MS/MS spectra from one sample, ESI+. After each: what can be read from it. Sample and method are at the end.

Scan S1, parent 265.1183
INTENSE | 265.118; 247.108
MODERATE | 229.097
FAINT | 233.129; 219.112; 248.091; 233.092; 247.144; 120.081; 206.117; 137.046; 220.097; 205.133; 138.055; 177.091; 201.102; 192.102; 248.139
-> Ion formula C13H17N2O4+; adduct and structure open. Eluted at 2.5 min.
Peaks: 265.118 C13H17N2O4+ precursor; 248.091 C13H14NO4+ (loss of NH3); 247.108 C13H15N2O3+ (loss of H2O); 233.092 C12H13N2O3+ (loss of CH4O); 229.097 C13H13N2O2+ (loss of 2 H2O); 120.081 C8H10N+ (loss of C5H7NO4)

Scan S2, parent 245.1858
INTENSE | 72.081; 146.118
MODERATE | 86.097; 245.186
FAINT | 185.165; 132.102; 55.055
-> C12H25N2O3+; most likely C12H24N2O3 as [M+H]+. No structure assigned. Likely class: Carboxylic acids and derivatives. Eluted at 2.8 min.
Peaks: 245.186 C12H25N2O3+ precursor; 185.165 C10H21N2O+ (loss of C2H4O2); 146.118 C7H16NO2+ (loss of C5H9NO); 132.102 C6H14NO2+ (loss of C6H11NO); 86.097 C5H12N+ (loss of C7H13NO3); 72.081 C4H10N+ (loss of C8H15NO3); 55.055 C4H7+ (loss of C8H18N2O3)

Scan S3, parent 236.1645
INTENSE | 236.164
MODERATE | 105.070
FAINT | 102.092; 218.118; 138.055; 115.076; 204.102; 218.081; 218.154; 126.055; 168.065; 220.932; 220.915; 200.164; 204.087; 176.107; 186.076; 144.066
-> C14H22NO2+; most likely C14H21NO2 as [M+H]+. No structure assigned. Eluted at 2.4 min.
Peaks: 236.164 C14H22NO2+ precursor; 218.154 C14H20NO+ (loss of H2O); 176.107 C11H14NO+ (loss of C3H8O); 138.055 C7H8NO2+ (loss of C7H14); 126.055 C6H8NO2+ (loss of C8H14); 115.076 C6H11O2+ (loss of C8H11N); 105.070 C8H9+ (loss of C6H13NO2); 102.092 C5H12NO+ (loss of C9H10O)

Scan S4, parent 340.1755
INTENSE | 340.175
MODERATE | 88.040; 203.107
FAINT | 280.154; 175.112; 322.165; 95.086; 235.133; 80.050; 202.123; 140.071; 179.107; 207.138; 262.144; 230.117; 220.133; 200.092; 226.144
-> C17H26NO6+; most likely C17H25NO6 as [M+H]+. No structure assigned. Eluted at 2.8 min.
Peaks: 340.175 C17H26NO6+ precursor; 322.165 C17H24NO5+ (loss of H2O); 280.154 C15H22NO4+ (loss of C2H4O2); 262.144 C15H20NO3+ (loss of C2H6O3); 235.133 C14H19O3+ (loss of C3H7NO3); 230.117 C14H16NO2+ (loss of C3H10O4); 226.144 C12H20NO3+ (loss of C5H6O3); 220.133 C13H18NO2+ (loss of C4H8O4); 207.138 C13H19O2+ (loss of C4H7NO4); 203.107 C13H15O2+ (loss of C4H11NO4); 202.123 C13H16NO+ (loss of C4H10O5); 200.092 C9H14NO4+ (loss of C8H12O2); 179.107 C11H15O2+ (loss of C6H11NO4); 175.112 C12H15O+ (loss of C5H11NO5); 140.071 C7H10NO2+; 95.086 C7H11+; 88.040 C3H6NO2+; 80.050 C5H6N+

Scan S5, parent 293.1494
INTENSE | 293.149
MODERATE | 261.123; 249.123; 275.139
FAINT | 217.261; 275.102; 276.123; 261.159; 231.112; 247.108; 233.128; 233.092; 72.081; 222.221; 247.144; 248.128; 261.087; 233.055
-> Ion formula C15H21N2O4+; adduct and structure open. Eluted at 2.7 min.
Peaks: 293.149 C15H21N2O4+ precursor; 276.123 C15H18NO4+ (loss of NH3); 275.139 C15H19N2O3+ (loss of H2O); 261.123 C14H17N2O3+ (loss of CH4O); 249.123 C13H17N2O3+ (loss of C2H4O); 248.128 C14H18NO3+ (loss of CH3NO); 247.144 C14H19N2O2+ (loss of CH2O2); 247.108 C13H15N2O3+ (loss of C2H6O); 233.092 C12H13N2O3+ (loss of C3H8O); 231.112 C13H15N2O2+ (loss of C2H6O2); 72.081 C4H10N+

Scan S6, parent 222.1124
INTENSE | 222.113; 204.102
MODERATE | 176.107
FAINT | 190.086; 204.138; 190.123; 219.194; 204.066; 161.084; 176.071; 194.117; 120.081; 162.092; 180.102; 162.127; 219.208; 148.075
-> C12H16NO3+; most likely C12H15NO3 as [M+H]+. No structure assigned. Eluted at 2.5 min.
Peaks: 222.113 C12H16NO3+ precursor; 204.102 C12H14NO2+ (loss of H2O); 190.086 C11H12NO2+ (loss of CH4O); 176.107 C11H14NO+ (loss of CH2O2); 176.071 C10H10NO2+ (loss of C2H6O)

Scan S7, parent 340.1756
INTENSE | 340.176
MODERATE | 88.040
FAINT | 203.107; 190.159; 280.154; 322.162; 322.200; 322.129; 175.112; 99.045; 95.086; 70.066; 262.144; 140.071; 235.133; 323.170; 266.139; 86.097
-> C17H26NO6+; most likely C17H25NO6 as [M+H]+. No structure assigned. Eluted at 2.6 min.
Peaks: 340.176 C17H26NO6+ precursor; 266.139 C14H20NO4+ (loss of C3H6O2); 262.144 C15H20NO3+ (loss of C2H6O3); 235.133 C14H19O3+ (loss of C3H7NO3); 203.107 C13H15O2+ (loss of C4H11NO4); 190.159 C13H20N+ (loss of C4H6O6); 175.112 C12H15O+ (loss of C5H11NO5); 140.071 C7H10NO2+; 99.045 C5H7O2+; 95.086 C7H11+; 88.040 C3H6NO2+; 86.097 C5H12N+; 70.066 C4H8N+

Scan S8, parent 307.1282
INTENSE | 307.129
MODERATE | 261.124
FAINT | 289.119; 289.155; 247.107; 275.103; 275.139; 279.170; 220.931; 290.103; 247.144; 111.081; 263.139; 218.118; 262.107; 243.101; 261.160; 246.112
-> Ion formula C15H19N2O5+; adduct and structure open. Eluted at 3.2 min.
Peaks: 307.129 C15H19N2O5+ precursor; 290.103 C15H16NO5+ (loss of NH3); 289.119 C15H17N2O4+ (loss of H2O); 275.103 C14H15N2O4+ (loss of CH4O); 263.139 C14H19N2O3+ (loss of CO2); 262.107 C14H16NO4+ (loss of CH3NO); 261.124 C14H17N2O3+ (loss of CH2O2); 247.107 C13H15N2O3+ (loss of C2H4O2); 218.118 C13H16NO2+ (loss of C2H3NO3); 111.081 C7H11O+ (loss of C8H8N2O4)

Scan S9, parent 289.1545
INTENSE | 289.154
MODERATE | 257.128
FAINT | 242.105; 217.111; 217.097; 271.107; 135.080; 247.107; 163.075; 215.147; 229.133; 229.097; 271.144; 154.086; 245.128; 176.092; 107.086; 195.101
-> C16H21N2O3+; most likely C16H20N2O3 as [M+H]+. No structure assigned. Eluted at 2.8 min.
Peaks: 289.154 C16H21N2O3+ precursor; 271.144 C16H19N2O2+ (loss of H2O); 257.128 C15H17N2O2+ (loss of CH4O); 245.128 C14H17N2O2+ (loss of C2H4O); 242.105 C14H14N2O2+•; 229.133 C14H17N2O+ (loss of C2H4O2); 229.097 C13H13N2O2+ (loss of C3H8O); 217.111 C13H15NO2+•; 217.097 C12H13N2O2+ (loss of C4H8O); 163.075 C10H11O2+ (loss of C6H10N2O); 154.086 C8H12NO2+ (loss of C8H9NO); 135.080 C9H11O+ (loss of C7H10N2O2); 107.086 C8H11+ (loss of C8H10N2O3)

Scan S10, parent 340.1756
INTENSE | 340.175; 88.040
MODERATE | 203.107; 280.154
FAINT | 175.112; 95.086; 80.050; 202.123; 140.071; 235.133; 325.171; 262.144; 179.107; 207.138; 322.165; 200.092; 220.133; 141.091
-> C17H26NO6+; most likely C17H25NO6 as [M+H]+. No structure assigned. Eluted at 2.7 min.
Peaks: 340.175 C17H26NO6+ precursor; 322.165 C17H24NO5+ (loss of H2O); 280.154 C15H22NO4+ (loss of C2H4O2); 262.144 C15H20NO3+ (loss of C2H6O3); 235.133 C14H19O3+ (loss of C3H7NO3); 220.133 C13H18NO2+ (loss of C4H8O4); 207.138 C13H19O2+ (loss of C4H7NO4); 203.107 C13H15O2+ (loss of C4H11NO4); 202.123 C13H16NO+ (loss of C4H10O5); 200.092 C9H14NO4+ (loss of C8H12O2); 179.107 C11H15O2+ (loss of C6H11NO4); 175.112 C12H15O+ (loss of C5H11NO5); 141.091 C8H13O2+ (loss of C9H13NO4); 140.071 C7H10NO2+; 95.086 C7H11+; 88.040 C3H6NO2+; 80.050 C5H6N+

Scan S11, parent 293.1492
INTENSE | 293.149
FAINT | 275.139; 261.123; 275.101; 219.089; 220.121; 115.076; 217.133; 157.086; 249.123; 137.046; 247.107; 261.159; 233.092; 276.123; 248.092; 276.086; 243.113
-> Ion formula C15H21N2O4+; adduct and structure open. Eluted at 2.8 min.
Peaks: 293.149 C15H21N2O4+ precursor; 276.123 C15H18NO4+ (loss of NH3); 275.139 C15H19N2O3+ (loss of H2O); 261.123 C14H17N2O3+ (loss of CH4O); 249.123 C13H17N2O3+ (loss of C2H4O); 248.092 C13H14NO4+ (loss of C2H7N); 247.107 C13H15N2O3+ (loss of C2H6O); 243.113 C14H15N2O2+ (loss of CH6O2); 233.092 C12H13N2O3+ (loss of C3H8O); 220.121 C12H16N2O2+•; 219.089 C12H13NO3+•; 217.133 C13H17N2O+ (loss of C2H4O3); 157.086 C8H13O3+ (loss of C7H8N2O); 115.076 C6H11O2+ (loss of C9H10N2O2)

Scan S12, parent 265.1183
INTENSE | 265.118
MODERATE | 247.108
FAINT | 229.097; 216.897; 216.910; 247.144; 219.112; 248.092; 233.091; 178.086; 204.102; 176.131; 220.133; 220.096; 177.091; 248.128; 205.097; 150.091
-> C13H17N2O4+; most likely C13H16N2O4 as [M+H]+. No structure assigned. Eluted at 2.6 min.
Peaks: 265.118 C13H17N2O4+ precursor; 248.092 C13H14NO4+ (loss of NH3); 247.108 C13H15N2O3+ (loss of H2O); 229.097 C13H13N2O2+ (loss of 2 H2O); 204.102 C12H14NO2+ (loss of CH3NO2); 178.086 C10H12NO2+ (loss of C3H5NO2)

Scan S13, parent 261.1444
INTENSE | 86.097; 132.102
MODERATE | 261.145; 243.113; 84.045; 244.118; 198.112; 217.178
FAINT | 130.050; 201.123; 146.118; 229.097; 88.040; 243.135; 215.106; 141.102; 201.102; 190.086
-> C11H21N2O5+; most likely C11H20N2O5 as [M+H]+. No structure assigned. Likely class: Carboxylic acids and derivatives. Eluted at 2.6 min.
Peaks: 261.145 C11H21N2O5+ precursor; 244.118 C11H18NO5+ (loss of NH3); 201.123 C9H17N2O3+ (loss of C2H4O2); 198.112 C10H16NO3+ (loss of CH5NO2); 146.118 C7H16NO2+ (loss of C4H5NO3); 132.102 C6H14NO2+ (loss of C5H7NO3); 130.050 C5H8NO3+ (loss of C6H13NO2); 86.097 C5H12N+ (loss of C6H9NO5); 84.045 C4H6NO+ (loss of C7H15NO4)
Chance of each structure for C11H20N2O5 [M+H]+: gamma-Glutamylleucine, CC(C)CC(NC(=O)CCC(N)C(=O)O)C(=O)O, p=30%; gamma-Glu-Ile, CCC(C)C(NC(=O)CCC(N)C(=O)O)C(=O)O, p=11%; other, p=59%

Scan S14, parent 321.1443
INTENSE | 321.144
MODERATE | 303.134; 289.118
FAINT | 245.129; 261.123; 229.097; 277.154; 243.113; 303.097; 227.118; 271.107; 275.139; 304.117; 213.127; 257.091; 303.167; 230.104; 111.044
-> Ion formula C16H21N2O5+; adduct and structure open. Eluted at 2.4 min.
Peaks: 321.144 C16H21N2O5+ precursor; 303.134 C16H19N2O4+ (loss of H2O); 289.118 C15H17N2O4+ (loss of CH4O); 275.139 C15H19N2O3+ (loss of CH2O2); 261.123 C14H17N2O3+ (loss of C2H4O2); 245.129 C14H17N2O2+ (loss of C2H4O3); 243.113 C14H15N2O2+ (loss of C2H6O3); 229.097 C13H13N2O2+ (loss of C3H8O3); 227.118 C14H15N2O+ (loss of C2H6O4)

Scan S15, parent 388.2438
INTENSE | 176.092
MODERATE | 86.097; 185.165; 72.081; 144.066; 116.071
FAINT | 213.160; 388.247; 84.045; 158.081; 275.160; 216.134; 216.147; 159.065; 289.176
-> C18H34N3O6+; most likely C18H33N3O6 as [M+H]+. No structure assigned. Likely class: Polypeptides. Eluted at 3.0 min.
Peaks: 388.247 C18H34N3O6+ precursor; 275.160 C12H23N2O5+ (loss of C6H11NO); 216.134 C9H18N3O3+ (loss of C9H16O3); 213.160 C11H21N2O2+ (loss of C7H13NO4); 185.165 C10H21N2O+; 176.092 C7H14NO4+; 158.081 C7H12NO3+; 144.066 C6H10NO3+; 116.071 C5H10NO2+; 86.097 C5H12N+; 84.045 C4H6NO+; 72.081 C4H10N+

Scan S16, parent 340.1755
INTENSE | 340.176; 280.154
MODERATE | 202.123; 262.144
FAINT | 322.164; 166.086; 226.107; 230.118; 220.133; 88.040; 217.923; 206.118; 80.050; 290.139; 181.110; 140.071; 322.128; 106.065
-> C17H26NO6+; most likely C17H25NO6 as [M+H]+. No structure assigned. Likely class: Carboxylic acids and derivatives. Eluted at 3.2 min.
Peaks: 340.176 C17H26NO6+ precursor; 290.139 C16H20NO4+ (loss of CH6O2); 280.154 C15H22NO4+ (loss of C2H4O2); 262.144 C15H20NO3+ (loss of C2H6O3); 230.118 C14H16NO2+ (loss of C3H10O4); 226.107 C11H16NO4+ (loss of C6H10O2); 220.133 C13H18NO2+ (loss of C4H8O4); 206.118 C12H16NO2+ (loss of C5H10O4); 202.123 C13H16NO+ (loss of C4H10O5); 166.086 C9H12NO2+ (loss of C8H14O4); 140.071 C7H10NO2+; 106.065 C7H8N+; 88.040 C3H6NO2+; 80.050 C5H6N+

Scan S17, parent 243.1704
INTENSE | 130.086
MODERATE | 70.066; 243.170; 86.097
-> C12H23N2O3+; most likely C12H22N2O3 as [M+H]+. No structure assigned. Likely class: Carboxylic acids and derivatives. Eluted at 2.5 min.
Peaks: 243.170 C12H23N2O3+ precursor; 130.086 C6H12NO2+ (loss of C6H11NO); 86.097 C5H12N+ (loss of C7H11NO3); 70.066 C4H8N+ (loss of C8H15NO3)

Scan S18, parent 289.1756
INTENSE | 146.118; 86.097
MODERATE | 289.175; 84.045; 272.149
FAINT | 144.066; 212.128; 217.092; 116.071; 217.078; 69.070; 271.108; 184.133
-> C13H25N2O5+; most likely C13H24N2O5 as [M+H]+. No structure assigned. Likely class: Carboxylic acids and derivatives. Eluted at 2.8 min.
Peaks: 289.175 C13H25N2O5+ precursor; 272.149 C13H22NO5+ (loss of NH3); 212.128 C11H18NO3+ (loss of C2H7NO2); 146.118 C7H16NO2+ (loss of C6H9NO3); 144.066 C6H10NO3+ (loss of C7H15NO2); 86.097 C5H12N+; 84.045 C4H6NO+
Chance of each structure for C13H24N2O5 [M+H]+: COC(=O)C(N)CCC(=O)NC(CC(C)C)C(=O)OC (in silico), p=13%; other, p=87%

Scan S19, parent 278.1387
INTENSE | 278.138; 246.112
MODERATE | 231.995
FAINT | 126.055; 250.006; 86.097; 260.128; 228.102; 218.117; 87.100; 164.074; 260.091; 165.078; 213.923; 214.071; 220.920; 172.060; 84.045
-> Ion formula C15H20NO4+; adduct and structure open. Eluted at 2.7 min.
Peaks: 278.138 C15H20NO4+ precursor; 246.112 C14H16NO3+ (loss of CH4O); 228.102 C14H14NO2+ (loss of CH6O2); 218.117 C13H16NO2+ (loss of C2H4O2); 126.055 C6H8NO2+ (loss of C9H12O2); 86.097 C5H12N+ (loss of C10H8O4)

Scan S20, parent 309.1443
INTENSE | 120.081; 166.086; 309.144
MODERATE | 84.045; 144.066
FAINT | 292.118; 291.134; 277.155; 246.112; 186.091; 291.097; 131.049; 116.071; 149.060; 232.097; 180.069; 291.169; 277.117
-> C15H21N2O5+; most likely C15H20N2O5 as [M+H]+. No structure assigned. Likely class: Carboxylic acids and derivatives. Eluted at 2.6 min.
Peaks: 309.144 C15H21N2O5+ precursor; 291.134 C15H19N2O4+ (loss of H2O); 246.112 C14H16NO3+ (loss of CH5NO2); 186.091 C12H12NO+ (loss of C3H9NO4); 166.086 C9H12NO2+ (loss of C6H9NO3); 149.060 C9H9O2+ (loss of C6H12N2O3); 144.066 C6H10NO3+ (loss of C9H11NO2); 131.049 C9H7O+ (loss of C6H14N2O4); 120.081 C8H10N+ (loss of C7H11NO5); 116.071 C5H10NO2+ (loss of C10H11NO3); 84.045 C4H6NO+
Chance of each structure for C15H20N2O5 [M+H]+: COC(=O)C(N)CCC(=O)NC(Cc1ccccc1)C(=O)O (in silico), p=16%; other, p=84%

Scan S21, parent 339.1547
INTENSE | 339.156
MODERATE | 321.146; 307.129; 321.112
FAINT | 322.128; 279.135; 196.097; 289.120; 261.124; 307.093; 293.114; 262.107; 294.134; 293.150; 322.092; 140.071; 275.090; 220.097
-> Ion formula C16H23N2O6+; adduct and structure open. Eluted at 3.2 min.
Peaks: 339.156 C16H23N2O6+ precursor; 322.128 C16H20NO6+ (loss of NH3); 321.146 C16H21N2O5+ (loss of H2O); 307.129 C15H19N2O5+ (loss of CH4O); 294.134 C15H20NO5+ (loss of CH3NO); 293.150 C15H21N2O4+ (loss of CH2O2); 293.114 C14H17N2O5+ (loss of C2H6O); 279.135 C14H19N2O4+ (loss of C2H4O2); 262.107 C14H16NO4+ (loss of C2H7NO2); 261.124 C14H17N2O3+ (loss of C2H6O3); 220.097 C12H14NO3+ (loss of C4H9NO3); 196.097 C10H14NO3+ (loss of C6H9NO3); 140.071 C7H10NO2+ (loss of C9H13NO4)

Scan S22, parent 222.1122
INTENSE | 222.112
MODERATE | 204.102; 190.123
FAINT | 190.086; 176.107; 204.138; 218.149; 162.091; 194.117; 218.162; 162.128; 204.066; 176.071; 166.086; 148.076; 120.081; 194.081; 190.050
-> C12H16NO3+; most likely C12H15NO3 as [M+H]+. No structure assigned. Eluted at 2.6 min.
Peaks: 222.112 C12H16NO3+ precursor; 204.102 C12H14NO2+ (loss of H2O); 194.117 C11H16NO2+ (loss of CO); 190.086 C11H12NO2+ (loss of CH4O); 176.107 C11H14NO+ (loss of CH2O2); 176.071 C10H10NO2+ (loss of C2H6O); 166.086 C9H12NO2+ (loss of C3H4O); 162.091 C10H12NO+ (loss of C2H4O2); 148.076 C9H10NO+ (loss of C3H6O2); 120.081 C8H10N+ (loss of C4H6O3)

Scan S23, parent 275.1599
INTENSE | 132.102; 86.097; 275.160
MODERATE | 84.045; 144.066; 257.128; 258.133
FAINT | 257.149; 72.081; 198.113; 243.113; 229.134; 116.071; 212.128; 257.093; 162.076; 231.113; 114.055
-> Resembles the [M+H]+ spectrum of gamma-Glutamylleucine (CC(C)CC(N=C(O)CCC(N)C(=O)O)C(=O)O, m/z 261.1445); the precursor differs by +CH2. Formula C12H22N2O5, [M+H]+. Suggests one more CH2 (methylated form or homolog). The formula is firmer than the structure. Eluted at 2.3 min.
Peaks: 275.160 C12H23N2O5+ precursor; 258.133 C12H20NO5+ (loss of NH3); 212.128 C11H18NO3+ (loss of CH5NO2); 198.113 C10H16NO3+ (loss of C2H7NO2); 144.066 C6H10NO3+ (loss of C6H13NO2); 132.102 C6H14NO2+ (loss of C6H9NO3); 116.071 C5H10NO2+ (loss of C7H13NO3); 86.097 C5H12N+ (loss of C7H11NO5); 84.045 C4H6NO+ (loss of C8H17NO4)

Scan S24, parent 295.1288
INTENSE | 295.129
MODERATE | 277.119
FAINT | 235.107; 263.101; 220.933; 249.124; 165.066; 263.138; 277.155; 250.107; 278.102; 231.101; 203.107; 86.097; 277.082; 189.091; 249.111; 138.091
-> Ion formula C14H19N2O5+; adduct and structure open. Eluted at 3.2 min.
Peaks: 295.129 C14H19N2O5+ precursor; 278.102 C14H16NO5+ (loss of NH3); 277.119 C14H17N2O4+ (loss of H2O); 250.107 C13H16NO4+ (loss of CH3NO); 249.124 C13H17N2O3+ (loss of CH2O2); 203.107 C13H15O2+ (loss of CH4N2O3); 189.091 C12H13O2+ (loss of C2H6N2O3); 165.066 C8H9N2O2+ (loss of C6H10O3); 138.091 C8H12NO+ (loss of C6H7NO4); 86.097 C5H12N+
Chance of each structure for C14H18N2O5 [M+H]+: NC(=O)CCC(NC(Cc1ccccc1)C(=O)O)C(=O)O, p=24%; Glutamylphenylalanine, NC(CCC(=O)NC(Cc1ccccc1)C(=O)O)C(=O)O, p=3%; other, p=73%

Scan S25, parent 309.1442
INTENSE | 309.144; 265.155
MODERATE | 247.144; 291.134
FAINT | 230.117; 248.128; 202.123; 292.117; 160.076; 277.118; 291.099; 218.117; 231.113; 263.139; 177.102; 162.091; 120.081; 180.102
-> Ion formula C15H21N2O5+; adduct and structure open. Eluted at 2.8 min.
Peaks: 309.144 C15H21N2O5+ precursor; 291.134 C15H19N2O4+ (loss of H2O); 265.155 C14H21N2O3+ (loss of CO2); 263.139 C14H19N2O3+ (loss of CH2O2); 248.128 C14H18NO3+ (loss of CH3NO2); 247.144 C14H19N2O2+ (loss of CH2O3); 231.113 C13H15N2O2+ (loss of C2H6O3); 230.117 C14H16NO2+ (loss of CH5NO3); 218.117 C13H16NO2+ (loss of C2H5NO3); 202.123 C13H16NO+ (loss of C2H5NO4); 180.102 C10H14NO2+ (loss of C5H7NO3); 177.102 C10H13N2O+ (loss of C5H8O4); 162.091 C10H12NO+ (loss of C5H9NO4); 160.076 C10H10NO+ (loss of C5H11NO4); 120.081 C8H10N+ (loss of C7H11NO5)

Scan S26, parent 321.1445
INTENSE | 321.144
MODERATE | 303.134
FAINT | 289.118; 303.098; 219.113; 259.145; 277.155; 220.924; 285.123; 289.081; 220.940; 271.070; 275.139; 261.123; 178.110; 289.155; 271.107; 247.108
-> Ion formula C16H21N2O5+; adduct and structure open. Eluted at 2.6 min.
Peaks: 321.144 C16H21N2O5+ precursor; 303.134 C16H19N2O4+ (loss of H2O); 289.118 C15H17N2O4+ (loss of CH4O); 285.123 C16H17N2O3+ (loss of 2 H2O); 277.155 C15H21N2O3+ (loss of CO2); 275.139 C15H19N2O3+ (loss of CH2O2); 261.123 C14H17N2O3+ (loss of C2H4O2); 259.145 C15H19N2O2+ (loss of CH2O3); 247.108 C13H15N2O3+ (loss of C3H6O2); 219.113 C12H15N2O2+ (loss of C4H6O3); 178.110 C10H14N2O+•

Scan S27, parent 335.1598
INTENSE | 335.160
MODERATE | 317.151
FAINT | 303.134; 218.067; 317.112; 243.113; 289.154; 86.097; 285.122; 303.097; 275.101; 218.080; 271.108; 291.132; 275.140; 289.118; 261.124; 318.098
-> Ion formula C17H23N2O5+; adduct and structure open. Eluted at 2.4 min.
Peaks: 335.160 C17H23N2O5+ precursor; 317.151 C17H21N2O4+ (loss of H2O); 275.140 C15H19N2O3+ (loss of C2H4O2); 271.108 C15H15N2O3+ (loss of C2H8O2); 261.124 C14H17N2O3+ (loss of C3H6O2); 243.113 C14H15N2O2+ (loss of C3H8O3); 86.097 C5H12N+

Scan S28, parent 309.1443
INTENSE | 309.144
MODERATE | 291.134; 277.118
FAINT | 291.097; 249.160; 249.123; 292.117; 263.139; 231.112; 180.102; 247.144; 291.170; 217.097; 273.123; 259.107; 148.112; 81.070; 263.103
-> Ion formula C15H21N2O5+; adduct and structure open. Eluted at 2.4 min.
Peaks: 309.144 C15H21N2O5+ precursor; 291.134 C15H19N2O4+ (loss of H2O); 277.118 C14H17N2O4+ (loss of CH4O); 273.123 C15H17N2O3+ (loss of 2 H2O); 263.139 C14H19N2O3+ (loss of CH2O2); 263.103 C13H15N2O4+ (loss of C2H6O); 247.144 C14H19N2O2+ (loss of CH2O3); 231.112 C13H15N2O2+ (loss of C2H6O3); 217.097 C12H13N2O2+ (loss of C3H8O3); 180.102 C10H14NO2+ (loss of C5H7NO3); 148.112 C10H14N+ (loss of C5H7NO5); 81.070 C6H9+

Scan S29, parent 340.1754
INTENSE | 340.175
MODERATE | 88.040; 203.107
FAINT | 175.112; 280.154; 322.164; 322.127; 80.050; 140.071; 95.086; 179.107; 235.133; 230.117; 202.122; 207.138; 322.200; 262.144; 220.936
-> C17H26NO6+; most likely C17H25NO6 as [M+H]+. No structure assigned. Eluted at 3.0 min.
Peaks: 340.175 C17H26NO6+ precursor; 262.144 C15H20NO3+ (loss of C2H6O3); 235.133 C14H19O3+ (loss of C3H7NO3); 230.117 C14H16NO2+ (loss of C3H10O4); 207.138 C13H19O2+ (loss of C4H7NO4); 203.107 C13H15O2+ (loss of C4H11NO4); 202.122 C13H16NO+ (loss of C4H10O5); 179.107 C11H15O2+ (loss of C6H11NO4); 175.112 C12H15O+ (loss of C5H11NO5); 140.071 C7H10NO2+; 95.086 C7H11+; 88.040 C3H6NO2+; 80.050 C5H6N+

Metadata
Source given for the study: environmental samples
Study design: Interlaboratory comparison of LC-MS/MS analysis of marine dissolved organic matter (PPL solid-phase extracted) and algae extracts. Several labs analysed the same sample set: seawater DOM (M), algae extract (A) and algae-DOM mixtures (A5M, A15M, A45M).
This injection: extract: PPL solid-phase extraction; material: algae extract 15% in marine DOM; method: laboratory 8
Data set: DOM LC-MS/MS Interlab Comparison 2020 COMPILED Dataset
